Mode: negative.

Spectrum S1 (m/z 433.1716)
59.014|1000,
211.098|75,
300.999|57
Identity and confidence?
Level 3: related to the [M+CH3COO]- ion of 2-[(4-hydroxy-3,5-dimethoxyphenyl)methoxy]-6-(hydroxymethyl)oxane-3,4,5-triol, COc1cc(COC2OC(CO)C(O)C(O)C2O)cc(OC)c1O, with +C2H4 (+28.0313 Da). Ion C19H29O11-, neutral C17H26O9. Treat the relationship as a lead only. Energy setting: 27.5.
Peak assignments: 211.098: C11H15O4- | 59.014: C2H3O2-

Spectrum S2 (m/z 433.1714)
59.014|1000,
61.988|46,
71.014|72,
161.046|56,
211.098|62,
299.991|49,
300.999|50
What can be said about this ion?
The ion is C19H29O11-. Energy setting: 27.5.
Peak assignments: 211.098: C11H15O4- | 161.046: C6H9O5- | 71.014: C3H3O2- | 59.014: C2H3O2-
Chance of each structure for C17H26O9 [M+CH3COO]-: 18% Dihydrosyringin, COc1cc(CCCO)cc(OC)c1OC1OC(CO)C(O)C(O)C1O | 82% something else

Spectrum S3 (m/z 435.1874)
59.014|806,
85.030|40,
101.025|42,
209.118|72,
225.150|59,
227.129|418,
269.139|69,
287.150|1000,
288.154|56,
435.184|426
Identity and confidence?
Likely formula C19H32O11 ([M-H]-, ion C19H31O11-). Energy setting: 27.5.
Peak assignments: 435.184: C19H31O11- precursor | 287.150: C14H23O6- | 269.139: C14H21O5- | 227.129: C12H19O4- | 225.150: C13H21O3- | 209.118: C12H17O3- | 101.025: C4H5O3- | 85.030: C4H5O2- | 59.014: C2H3O2-

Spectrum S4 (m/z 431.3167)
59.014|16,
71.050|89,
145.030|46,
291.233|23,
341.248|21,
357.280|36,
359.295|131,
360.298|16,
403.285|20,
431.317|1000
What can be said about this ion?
The ion is C27H43O4-. Energy setting: 27.5.
Peak assignments: 431.317: C27H43O4- precursor | 403.285: C25H39O4- | 359.295: C24H39O2- | 357.280: C24H37O2- | 341.248: C23H33O2- | 291.233: C19H31O2- | 145.030: C9H5O2- | 71.050: C4H7O- | 59.014: C2H3O2-

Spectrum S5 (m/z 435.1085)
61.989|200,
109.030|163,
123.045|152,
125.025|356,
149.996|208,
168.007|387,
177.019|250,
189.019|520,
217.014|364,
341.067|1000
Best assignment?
The ion is C24H19O8-. Class: Flavonoids. Energy setting: 27.5.
Peak assignments: 341.067: C18H13O7- | 177.019: C9H5O4- | 168.007: C7H4O5-• | 125.025: C6H5O3- | 123.045: C7H7O2- | 109.030: C6H5O2-

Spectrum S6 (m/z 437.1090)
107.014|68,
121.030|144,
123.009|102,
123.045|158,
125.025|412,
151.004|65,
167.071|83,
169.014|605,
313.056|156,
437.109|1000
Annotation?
The ion is C20H21O11-. Energy setting: 27.5.
Peak assignments: 437.109: C20H21O11- precursor | 313.056: C13H13O9- | 169.014: C7H5O5- | 167.071: C9H11O3- | 125.025: C6H5O3- | 123.045: C7H7O2- | 121.030: C7H5O2-

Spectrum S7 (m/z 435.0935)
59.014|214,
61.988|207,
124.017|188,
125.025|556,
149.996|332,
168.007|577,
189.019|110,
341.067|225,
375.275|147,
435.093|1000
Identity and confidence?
The ion is C20H19O11-. Energy setting: 27.5.
Peak assignments: 435.093: C20H19O11- precursor | 341.067: C18H13O7- | 168.007: C7H4O5-• | 125.025: C6H5O3- | 124.017: C6H4O3-• | 59.014: C2H3O2-

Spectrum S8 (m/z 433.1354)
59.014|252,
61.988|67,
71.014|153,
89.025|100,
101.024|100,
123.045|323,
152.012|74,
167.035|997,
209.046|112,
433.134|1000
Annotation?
Likely formula C18H26O12 ([M-H]-, ion C18H25O12-). Class: Tannins. Energy setting: 27.5.
Peak assignments: 433.134: C18H25O12- precursor | 209.046: C10H9O5- | 167.035: C8H7O4- | 123.045: C7H7O2- | 101.024: C4H5O3- | 89.025: C3H5O3- | 71.014: C3H3O2- | 59.014: C2H3O2-
Chance of each structure for C18H26O12 [M-H]-: 11% COc1cc(C(=O)OCC2OC(OCC(O)C(O)CO)C(O)C(O)C2O)ccc1O (in silico) | 89% something else

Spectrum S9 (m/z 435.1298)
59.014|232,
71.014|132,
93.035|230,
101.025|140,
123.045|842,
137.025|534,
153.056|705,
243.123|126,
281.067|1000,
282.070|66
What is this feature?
The ion is C21H23O10-. Class: Organooxygen compounds. Energy setting: 27.5.
Peak assignments: 281.067: C13H13O7- | 153.056: C8H9O3- | 137.025: C7H5O3- | 123.045: C7H7O2- | 101.025: C4H5O3- | 93.035: C6H5O- | 71.014: C3H3O2- | 59.014: C2H3O2-

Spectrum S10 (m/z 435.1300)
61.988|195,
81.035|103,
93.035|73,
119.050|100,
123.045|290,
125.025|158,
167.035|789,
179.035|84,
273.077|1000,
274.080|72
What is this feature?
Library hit: Phloridzin; C21H24O10; [M-H]-; O=C(CCc1ccc(O)cc1)c1c(O)cc(O)cc1OC1OC(CO)C(O)C(O)C1O. Regioisomers cannot be ruled out by MS2. (Flavonoids). Energy setting: 27.5.
Peak assignments: 273.077: C15H13O5- | 179.035: C9H7O4- | 167.035: C8H7O4- | 125.025: C6H5O3- | 123.045: C7H7O2- | 119.050: C8H7O- | 93.035: C6H5O- | 81.035: C5H5O-

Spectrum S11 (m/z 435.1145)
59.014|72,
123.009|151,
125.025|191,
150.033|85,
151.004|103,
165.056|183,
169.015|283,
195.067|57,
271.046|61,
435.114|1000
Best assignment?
Likely formula C17H24O13 ([M-H]-, ion C17H23O13-). Energy setting: 27.5.
Peak assignments: 435.114: C17H23O13- precursor | 271.046: C11H11O8- | 195.067: C10H11O4- | 169.015: C7H5O5- | 165.056: C9H9O3- | 150.033: C8H6O3-• | 125.025: C6H5O3- | 59.014: C2H3O2-
Chance of each structure for C17H24O13 [M-H]-: 13% O=C(OCC1OC(OCC(O)C(O)CO)C(O)C(O)C1O)c1cc(O)c(O)c(O)c1 (in silico) | 3% O=C(OCC1OC(OC(CO)C(O)CO)C(O)C(O)C1O)c1cc(O)c(O)c(O)c1 (in silico) | 84% something else

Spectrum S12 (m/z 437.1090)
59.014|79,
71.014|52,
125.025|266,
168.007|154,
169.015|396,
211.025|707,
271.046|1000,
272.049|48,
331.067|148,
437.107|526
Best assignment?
Likely formula C20H22O11 ([M-H]-, ion C20H21O11-). Class: Benzene and substituted derivatives. Energy setting: 27.5.
Peak assignments: 437.107: C20H21O11- precursor | 331.067: C13H15O10- | 271.046: C11H11O8- | 211.025: C9H7O6- | 169.015: C7H5O5- | 168.007: C7H4O5-• | 125.025: C6H5O3- | 71.014: C3H3O2- | 59.014: C2H3O2-
Chance of each structure for C20H22O11 [M-H]-: 12% O=C(OCC1OC(OCc2ccccc2O)C(O)C(O)C1O)c1cc(O)c(O)c(O)c1 (in silico) | 88% something else

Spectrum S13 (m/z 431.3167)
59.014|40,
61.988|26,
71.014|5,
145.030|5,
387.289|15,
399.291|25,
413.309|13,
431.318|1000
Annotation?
The ion is C27H43O4-. Energy setting: 27.5.
Peak assignments: 431.318: C27H43O4- precursor | 399.291: C26H39O3- | 145.030: C9H5O2- | 71.014: C3H3O2- | 59.014: C2H3O2-

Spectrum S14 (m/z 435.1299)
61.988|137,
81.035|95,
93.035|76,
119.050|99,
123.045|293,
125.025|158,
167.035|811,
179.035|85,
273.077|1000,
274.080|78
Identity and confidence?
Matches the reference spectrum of Phloridzin. Formula C21H24O10, ion [M-H]-, structure O=C(CCc1ccc(O)cc1)c1c(O)cc(O)cc1OC1OC(CO)C(O)C(O)C1O. Stereochemistry is not determined. Compound class: Phenylpropanoids and polyketides > Flavonoids. Energy setting: 27.5.
Peak assignments: 273.077: C15H13O5- | 179.035: C9H7O4- | 167.035: C8H7O4- | 125.025: C6H5O3- | 123.045: C7H7O2- | 119.050: C8H7O- | 93.035: C6H5O- | 81.035: C5H5O-

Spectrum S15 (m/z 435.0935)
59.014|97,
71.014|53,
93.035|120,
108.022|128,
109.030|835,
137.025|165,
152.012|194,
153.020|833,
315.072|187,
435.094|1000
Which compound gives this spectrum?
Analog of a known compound (COc1cc(C(=O)O)ccc1OC1OC(COC(=O)c2ccc(O)c(O)c2)C(O)C(O)C1O); mass difference -30.0106, -CH2O. That gives C20H20O11 ([M-H]-). Treat the relationship as a lead only. Energy setting: 27.5.
Peak assignments: 435.094: C20H19O11- precursor | 153.020: C7H5O4- | 152.012: C7H4O4-• | 137.025: C7H5O3- | 109.030: C6H5O2- | 108.022: C6H4O2-• | 93.035: C6H5O- | 71.014: C3H3O2-

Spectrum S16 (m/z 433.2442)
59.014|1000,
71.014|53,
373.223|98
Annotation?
The ion is C21H37O9-. Energy setting: 27.5.
Peak assignments: 373.223: C19H33O7- | 71.014: C3H3O2- | 59.014: C2H3O2-

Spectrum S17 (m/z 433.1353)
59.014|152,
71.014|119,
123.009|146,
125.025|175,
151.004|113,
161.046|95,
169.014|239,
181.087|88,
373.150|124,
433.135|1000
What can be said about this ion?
Likely formula C18H26O12 ([M-H]-, ion C18H25O12-). Energy setting: 27.5.
Peak assignments: 433.135: C18H25O12- precursor | 181.087: C10H13O3- | 169.014: C7H5O5- | 161.046: C6H9O5- | 125.025: C6H5O3- | 71.014: C3H3O2- | 59.014: C2H3O2-

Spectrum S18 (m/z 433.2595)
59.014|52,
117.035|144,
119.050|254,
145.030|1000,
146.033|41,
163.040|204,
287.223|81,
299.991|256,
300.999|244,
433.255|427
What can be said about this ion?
Likely formula C25H38O6 ([M-H]-, ion C25H37O6-). Energy setting: 27.5.
Peak assignments: 433.255: C25H37O6- precursor | 287.223: C16H31O4- | 163.040: C9H7O3- | 145.030: C9H5O2- | 119.050: C8H7O- | 117.035: C8H5O- | 59.014: C2H3O2-
Chance of each structure for C25H38O6 [M-H]-: 4% O=C(O)CCCCCCCC(O)CCCCCCCOC(=O)C=Cc1ccc(O)cc1 (in silico) | 4% O=C(O)CCCCCCCCC(O)CCCCCCOC(=O)C=Cc1ccc(O)cc1 (in silico) | 3% O=C(O)CCCCCCCCC(CCCCCCO)OC(=O)C=Cc1ccc(O)cc1 (in silico) | 89% something else

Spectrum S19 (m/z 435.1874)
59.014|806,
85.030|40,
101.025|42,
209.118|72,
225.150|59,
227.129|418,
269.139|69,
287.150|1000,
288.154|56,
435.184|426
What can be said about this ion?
Likely formula C19H32O11 ([M-H]-, ion C19H31O11-). Energy setting: 27.5.
Peak assignments: 435.184: C19H31O11- precursor | 287.150: C14H23O6- | 269.139: C14H21O5- | 227.129: C12H19O4- | 225.150: C13H21O3- | 209.118: C12H17O3- | 101.025: C4H5O3- | 85.030: C4H5O2- | 59.014: C2H3O2-

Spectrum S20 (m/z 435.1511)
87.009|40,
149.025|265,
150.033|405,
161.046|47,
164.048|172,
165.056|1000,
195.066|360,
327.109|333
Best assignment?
The ion is C18H27O12-. Class: Organooxygen compounds. Energy setting: 27.5.
Peak assignments: 327.109: C15H19O8- | 195.066: C10H11O4- | 165.056: C9H9O3- | 164.048: C9H8O3-• | 161.046: C6H9O5- | 150.033: C8H6O3-• | 149.025: C8H5O3- | 87.009: C3H3O3-
Chance of each structure for C16H24O10 [M+CH3COO]-: 18% COc1cc(C(O)C(O)CO)ccc1OC1OC(CO)C(O)C(O)C1O | 8% Guaiacylglycerol 2-glucoside, COc1cc(C(O)C(CO)OC2OC(CO)C(O)C(O)C2O)ccc1O | 74% something else

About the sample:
Organism listed for the study: Quercus aliena var. acutiserrata
Instrument: Q Exactive
Title: Reference metabolome of Quercus aliena var. acutiserrata, several tissues, redundant spectra removed
